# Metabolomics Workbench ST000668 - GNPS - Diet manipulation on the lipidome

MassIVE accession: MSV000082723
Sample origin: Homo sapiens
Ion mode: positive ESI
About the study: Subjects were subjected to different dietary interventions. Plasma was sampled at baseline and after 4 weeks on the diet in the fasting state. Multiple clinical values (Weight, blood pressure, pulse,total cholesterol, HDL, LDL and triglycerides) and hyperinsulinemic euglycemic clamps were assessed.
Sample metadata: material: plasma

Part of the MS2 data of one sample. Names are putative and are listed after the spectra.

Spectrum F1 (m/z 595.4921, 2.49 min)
219.1743;999 C15H23O+
583.3844;689
525.3735;159
577.4810;74 C36H65O5+ loss of H2O
595.4888;63 precursor
562.3256;59
560.4742;45
501.3736;45
559.4695;35
496.4217;34
Spectrum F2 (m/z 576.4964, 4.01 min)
430.3875;999 C25H52NO4+ loss of C11H14
559.4697;786 C36H63O4+ loss of NH3
576.4954;637 precursor
279.2309;616 C18H31O2+
297.2776;219 C19H37O2+
541.4612;106 C36H61O3+ loss of H2O + NH3
430.2458;62
523.4495;51 C36H59O2+ loss of 2 H2O + NH3
174.1479;45 C9H20NO2+
447.3440;37
Spectrum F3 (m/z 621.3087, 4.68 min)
621.3066;999 precursor
509.1836;335 C25H35O7P2+ loss of C8H16
565.2460;214 C29H43O7P2+ loss of C4H8
453.1215;89 C21H27O7P2+ loss of C12H24
335.1761;58
279.1136;54 C15H20O3P+
223.0510;53 C11H12O3P+
271.2046;38 C19H27O+
433.1523;23 C19H31O7P2+ loss of C14H20
397.0583;17 C17H19O7P2+
215.1420;15 C15H19O+

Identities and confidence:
F1 (595.4921): The ion is C36H67O6+. Another ion of the same compound would help confirm this.
F2 (576.4964): The ion is C36H66NO4+.
F3 (621.3087): C33H51O7P2+; most likely C33H50O7P2 as [M+H]+. No structure assigned. Class: Benzene and substituted derivatives.
Candidates for C33H50O7P2 [M+H]+, with the chance of each: CC(C)(C)c1ccc(OP2OCC3(CO2)COP(=O)(Oc2ccc(C(C)(C)C)cc2C(C)(C)C)OC3)c(C(C)(C)C)c1: 30% | CC(C)(C)c1ccc(OP2(=O)OCC3(CO2)COP(=O)(c2ccc(C(C)(C)C)cc2C(C)(C)C)OC3)c(C(C)(C)C)c1 (in silico): 4% | something else: 66%
